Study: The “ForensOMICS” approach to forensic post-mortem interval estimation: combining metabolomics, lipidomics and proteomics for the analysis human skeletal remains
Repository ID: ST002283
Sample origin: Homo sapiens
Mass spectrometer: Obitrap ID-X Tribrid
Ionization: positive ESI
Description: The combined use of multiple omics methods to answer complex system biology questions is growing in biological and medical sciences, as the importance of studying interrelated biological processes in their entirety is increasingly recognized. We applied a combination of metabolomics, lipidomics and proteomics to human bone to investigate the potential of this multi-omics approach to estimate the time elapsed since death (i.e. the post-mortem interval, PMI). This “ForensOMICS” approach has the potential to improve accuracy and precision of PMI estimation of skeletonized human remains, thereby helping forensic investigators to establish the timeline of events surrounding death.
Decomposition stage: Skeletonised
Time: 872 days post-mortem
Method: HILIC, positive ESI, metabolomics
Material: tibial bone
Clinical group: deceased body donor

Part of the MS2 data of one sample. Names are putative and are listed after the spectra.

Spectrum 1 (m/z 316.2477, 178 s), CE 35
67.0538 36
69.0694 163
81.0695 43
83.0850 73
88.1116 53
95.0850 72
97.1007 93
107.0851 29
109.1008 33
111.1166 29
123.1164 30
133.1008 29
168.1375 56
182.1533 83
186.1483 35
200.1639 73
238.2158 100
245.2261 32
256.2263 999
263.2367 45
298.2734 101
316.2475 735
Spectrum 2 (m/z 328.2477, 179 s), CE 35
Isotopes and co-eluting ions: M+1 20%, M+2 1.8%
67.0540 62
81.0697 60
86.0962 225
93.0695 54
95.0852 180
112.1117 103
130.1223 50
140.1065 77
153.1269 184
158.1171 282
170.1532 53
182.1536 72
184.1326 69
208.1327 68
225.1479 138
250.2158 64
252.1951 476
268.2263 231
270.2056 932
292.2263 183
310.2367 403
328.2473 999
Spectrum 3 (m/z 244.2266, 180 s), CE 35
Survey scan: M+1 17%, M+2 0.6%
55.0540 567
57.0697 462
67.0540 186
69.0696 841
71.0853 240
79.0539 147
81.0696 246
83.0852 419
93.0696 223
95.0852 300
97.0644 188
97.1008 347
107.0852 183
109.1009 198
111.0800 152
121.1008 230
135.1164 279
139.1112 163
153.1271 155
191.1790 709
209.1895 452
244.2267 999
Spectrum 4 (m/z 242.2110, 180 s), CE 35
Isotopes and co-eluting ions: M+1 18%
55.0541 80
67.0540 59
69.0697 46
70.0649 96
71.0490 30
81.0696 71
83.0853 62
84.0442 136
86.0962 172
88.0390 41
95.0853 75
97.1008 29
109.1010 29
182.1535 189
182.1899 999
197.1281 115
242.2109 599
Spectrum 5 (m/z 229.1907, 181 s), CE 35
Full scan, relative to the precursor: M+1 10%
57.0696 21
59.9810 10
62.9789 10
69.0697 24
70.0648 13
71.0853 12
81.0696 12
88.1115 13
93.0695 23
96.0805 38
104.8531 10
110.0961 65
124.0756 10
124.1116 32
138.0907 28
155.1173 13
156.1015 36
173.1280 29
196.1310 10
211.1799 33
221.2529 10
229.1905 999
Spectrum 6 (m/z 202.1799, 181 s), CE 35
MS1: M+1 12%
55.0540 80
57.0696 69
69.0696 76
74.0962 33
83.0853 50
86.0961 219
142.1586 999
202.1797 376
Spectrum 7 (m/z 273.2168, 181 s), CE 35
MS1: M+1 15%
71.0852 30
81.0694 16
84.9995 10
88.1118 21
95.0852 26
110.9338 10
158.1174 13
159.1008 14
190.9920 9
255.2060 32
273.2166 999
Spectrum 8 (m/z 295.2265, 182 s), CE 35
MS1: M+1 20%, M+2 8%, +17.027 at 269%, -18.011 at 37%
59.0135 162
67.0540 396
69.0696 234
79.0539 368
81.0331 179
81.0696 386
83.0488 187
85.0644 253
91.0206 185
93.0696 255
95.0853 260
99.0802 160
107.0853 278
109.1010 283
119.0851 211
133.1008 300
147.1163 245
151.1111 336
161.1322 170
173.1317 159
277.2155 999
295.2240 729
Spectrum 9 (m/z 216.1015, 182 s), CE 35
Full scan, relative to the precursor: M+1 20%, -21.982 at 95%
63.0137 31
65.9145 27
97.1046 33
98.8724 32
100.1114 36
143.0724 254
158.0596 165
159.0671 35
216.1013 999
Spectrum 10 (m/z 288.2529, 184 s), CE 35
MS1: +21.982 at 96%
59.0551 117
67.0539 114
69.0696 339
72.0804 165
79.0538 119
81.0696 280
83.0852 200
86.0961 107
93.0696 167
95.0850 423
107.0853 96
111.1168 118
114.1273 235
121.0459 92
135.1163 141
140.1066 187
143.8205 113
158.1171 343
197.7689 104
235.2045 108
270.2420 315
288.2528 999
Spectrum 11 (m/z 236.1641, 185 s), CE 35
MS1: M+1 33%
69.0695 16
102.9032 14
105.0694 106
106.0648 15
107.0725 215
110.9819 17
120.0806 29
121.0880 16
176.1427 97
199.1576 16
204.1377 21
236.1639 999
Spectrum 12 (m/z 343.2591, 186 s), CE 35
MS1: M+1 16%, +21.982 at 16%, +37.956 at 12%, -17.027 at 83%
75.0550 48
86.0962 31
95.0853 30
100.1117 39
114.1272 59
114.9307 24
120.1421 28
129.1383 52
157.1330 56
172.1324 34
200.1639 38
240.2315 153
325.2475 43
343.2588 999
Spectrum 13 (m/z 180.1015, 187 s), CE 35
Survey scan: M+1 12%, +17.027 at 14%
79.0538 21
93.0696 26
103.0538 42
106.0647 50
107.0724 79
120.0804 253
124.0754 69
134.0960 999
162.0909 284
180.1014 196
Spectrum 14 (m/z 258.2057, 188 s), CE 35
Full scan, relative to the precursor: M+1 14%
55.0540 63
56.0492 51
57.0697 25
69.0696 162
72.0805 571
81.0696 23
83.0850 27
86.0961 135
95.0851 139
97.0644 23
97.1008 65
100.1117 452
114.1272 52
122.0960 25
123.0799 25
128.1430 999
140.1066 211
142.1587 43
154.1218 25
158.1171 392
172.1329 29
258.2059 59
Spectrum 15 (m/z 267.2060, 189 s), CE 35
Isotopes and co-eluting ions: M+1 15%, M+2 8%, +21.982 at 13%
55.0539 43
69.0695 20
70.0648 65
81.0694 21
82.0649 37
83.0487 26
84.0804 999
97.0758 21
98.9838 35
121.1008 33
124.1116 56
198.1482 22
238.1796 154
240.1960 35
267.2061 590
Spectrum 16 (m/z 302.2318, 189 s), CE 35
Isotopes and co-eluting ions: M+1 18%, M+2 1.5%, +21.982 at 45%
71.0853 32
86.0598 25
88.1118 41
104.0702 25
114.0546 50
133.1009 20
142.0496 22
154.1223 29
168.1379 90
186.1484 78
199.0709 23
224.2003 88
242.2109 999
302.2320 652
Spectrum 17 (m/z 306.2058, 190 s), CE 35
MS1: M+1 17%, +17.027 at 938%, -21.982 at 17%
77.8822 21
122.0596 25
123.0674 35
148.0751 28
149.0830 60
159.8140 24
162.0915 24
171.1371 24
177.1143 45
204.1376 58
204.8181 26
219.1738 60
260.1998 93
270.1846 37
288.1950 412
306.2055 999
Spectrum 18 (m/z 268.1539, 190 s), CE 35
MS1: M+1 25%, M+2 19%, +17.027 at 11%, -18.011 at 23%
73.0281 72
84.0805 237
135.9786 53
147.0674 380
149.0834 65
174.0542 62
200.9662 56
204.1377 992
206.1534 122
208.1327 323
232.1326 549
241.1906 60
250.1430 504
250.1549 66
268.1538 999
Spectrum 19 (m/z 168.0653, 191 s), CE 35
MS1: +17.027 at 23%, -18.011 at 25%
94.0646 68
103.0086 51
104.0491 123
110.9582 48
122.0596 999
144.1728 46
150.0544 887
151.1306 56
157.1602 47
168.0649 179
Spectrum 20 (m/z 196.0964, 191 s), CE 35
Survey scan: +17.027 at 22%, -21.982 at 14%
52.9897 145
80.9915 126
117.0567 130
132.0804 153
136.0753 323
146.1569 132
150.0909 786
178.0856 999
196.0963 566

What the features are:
1 (316.2477): Ion formula C17H34NO4+; adduct and structure open.
2 (328.2477): Ion formula C18H34NO4+; adduct and structure open.
3 (244.2266): Ion formula C14H30NO2+; adduct and structure open. Likely class: Fatty Acyls. Estimated probability 1.00.
4 (242.2110): Ion formula C14H28NO2+; adduct and structure open.
5 (229.1907): C12H25N2O2+; most likely C12H24N2O2 as [M+H]+. No structure assigned. Estimated probability 0.73.
6 (202.1799): C11H24NO2+; most likely C11H23NO2 as [M+H]+. No structure assigned. Estimated probability 0.98.
7 (273.2168): Ion formula C14H29N2O3+; adduct and structure open. Estimated probability 0.98.
8 (295.2265): C18H30O3, [M+H]+: FA 18:3;O or an isomer (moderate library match). Class: fatty acid.
9 (216.1015): C13H14NO2+; most likely C13H13NO2 as [M+H]+. No structure assigned. Likely class: Quinolines and derivatives.
10 (288.2529): Ion formula C16H34NO3+; adduct and structure open. Likely class: Fatty Acyls. Estimated probability 0.98.
11 (236.1641): C14H22NO2+; most likely C14H21NO2 as [M+H]+. No structure assigned.
12 (343.2591): Tentative composition C18H35N2O4+. This ion alone may not settle the call. Estimated probability 0.63.
13 (180.1015): C10H14NO2+; most likely C10H13NO2 as [M+H]+. No structure assigned. Estimated probability 0.91.
Ranked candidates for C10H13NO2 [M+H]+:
- N-Methylphenylalanine, CNC(Cc1ccccc1)C(=O)O (0.06)
- fusaric acid, CCCCc1ccc(C(=O)O)nc1 (0.04)
- not listed (0.90)
14 (258.2057): Tentative composition C14H28NO3+. Estimated probability 0.83.
15 (267.2060): C15H27N2O2+; most likely C15H26N2O2 as [M+H]+. No structure assigned.
16 (302.2318): C16H32NO4+; most likely C16H31NO4 as [M+H]+. No structure assigned. Estimated probability 0.99.
17 (306.2058): Ion formula C18H28NO3+; adduct and structure open. Estimated probability 1.00.
18 (268.1539): C14H22NO4+; most likely C14H21NO4 as [M+H]+. No structure assigned. Estimated probability 0.87.
19 (168.0653): C8H10NO3+; most likely C8H9NO3 as [M+H]+. No structure assigned. Likely class: Pyridines and derivatives. Estimated probability 0.95.
Ranked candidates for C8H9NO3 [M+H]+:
- Pyridoxal, Cc1ncc(CO)c(C=O)c1O (0.11)
- not listed (0.89)
20 (196.0964): C10H14NO3+; most likely C10H13NO3 as [M+H]+. No structure assigned. Estimated probability 0.70.
